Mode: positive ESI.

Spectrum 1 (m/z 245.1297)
245.1286; 13 = C14H17N2O2+ (precursor)
217.1320; 11 = C13H17N2O+ loss of CO
172.1081; 11
155.0796; 8
154.0744; 100
153.0641; 8
121.0822; 7
120.0813; 95 = C8H10N+
103.0566; 17
98.0603; 10 = C5H8NO+
ID: The ion is C14H17N2O2+. Retention time: 127 s.

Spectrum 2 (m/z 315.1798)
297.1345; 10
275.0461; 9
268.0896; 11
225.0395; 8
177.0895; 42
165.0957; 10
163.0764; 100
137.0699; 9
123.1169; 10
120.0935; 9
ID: The ion is C12H23N6O4+. Another ion of the same compound would help confirm this. Retention time: 141 s.

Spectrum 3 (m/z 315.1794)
231.0739; 9
229.0662; 11 = C6H9N6O4+ loss of C6H14
178.0812; 13 = C5H12N3O4+
177.0905; 27
175.0268; 9
165.0920; 12
164.0751; 27
163.0735; 100 = C6H7N6+
161.0083; 13
130.0672; 9 = C9H8N+
ID: The ion is C12H23N6O4+. Another ion of the same compound would help confirm this. Retention time: 144 s.

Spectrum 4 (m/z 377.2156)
283.1515; 8 = C11H19N6O3+ loss of C3H10O3
253.1404; 12 = C9H21N2O6+
239.1242; 19 = C8H19N2O6+
209.1130; 15
207.0990; 28
193.1178; 6
178.0908; 14
177.0898; 100
164.0744; 12
163.0749; 90 = C10H11O2+
ID: [M+H]+ of C14H28N6O6; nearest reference COCN(CO)c1nc(N(COC)COC)nc(N(COC)COC)n1, or a close isomer. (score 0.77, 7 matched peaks). Retention time: 156 s.

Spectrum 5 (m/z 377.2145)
283.1533; 10 = C11H19N6O3+ loss of C3H10O3
253.1514; 8
239.1295; 10
209.1210; 10
208.1054; 5
207.1016; 30
178.0927; 11
177.0891; 100
164.0806; 5
163.0740; 96
ID: Level 3: C14H28N6O6 | [M+H]+ | COCN(CO)c1nc(N(COC)COC)nc(N(COC)COC)n1 or isomer. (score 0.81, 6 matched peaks). Retention time: 158 s.

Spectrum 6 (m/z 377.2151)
283.1557; 5
269.1421; 10
253.1506; 7 = C8H21N4O5+
239.1289; 7
208.1111; 6
207.1021; 19
178.0922; 11
177.0893; 100
165.0873; 4
163.0746; 37
ID: COCN(CO)c1nc(N(COC)COC)nc(N(COC)COC)n1; C14H28N6O6, [M+H]+. No standard was run. Retention time: 180 s.
Candidates for C14H28N6O6 [M+H]+, with the chance of each: COCN(CO)c1nc(N(COC)COC)nc(N(COC)COC)n1: 0.92; not listed: 0.08

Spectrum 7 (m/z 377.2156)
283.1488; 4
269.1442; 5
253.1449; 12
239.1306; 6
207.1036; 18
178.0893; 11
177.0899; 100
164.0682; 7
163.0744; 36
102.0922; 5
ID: C14H28N6O6, [M+H]+: COCN(CO)c1nc(N(COC)COC)nc(N(COC)COC)n1 or an isomer (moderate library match). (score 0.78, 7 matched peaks). Retention time: 183 s.

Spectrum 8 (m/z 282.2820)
282.2799; 79 = C18H36NO+ (precursor)
265.2560; 45 = C18H33O+ loss of NH3
240.2709; 82 = C16H34N+ loss of C2H2O
111.0829; 56
109.1025; 44 = C8H13+
107.0849; 78 = C8H11+
100.0752; 46 = C5H10NO+
97.0720; 46
95.0867; 100 = C7H11+
93.0703; 62 = C7H9+
ID: The ion is C18H36NO+. Retention time: 416 s.

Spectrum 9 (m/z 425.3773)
425.3736; 72 = C30H49O+ (precursor)
407.3651; 86 = C30H47+ loss of H2O
271.2444; 81 = C20H31+
189.1678; 56
163.1450; 60
135.1160; 80 = C10H15+
121.1015; 92 = C9H13+
109.1032; 91 = C8H13+
107.0867; 100 = C8H11+
95.0854; 64 = C7H11+
ID: The ion is C30H49O+. Retention time: 478 s.

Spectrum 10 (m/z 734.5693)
595.5499; 7
594.5543; 41
593.5511; 100 = C38H73O4+
355.3230; 7 = C22H43O3+
324.3232; 3
314.2822; 3
313.2761; 9 = C19H37O3+
282.2781; 14 = C18H36NO+
123.1225; 4
109.0995; 6 = C8H13+
ID: C40H81NO8P+; most likely C40H80NO8P as [M+H]+. No structure assigned. Retention time: 581 s.

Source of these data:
Source given for the study: Actinomyces
Mass spectrometer: micrOTOF-Q II
Run details: treatment: monoculture
Project: Marine Actinos including LomC and Lym standards
Accession: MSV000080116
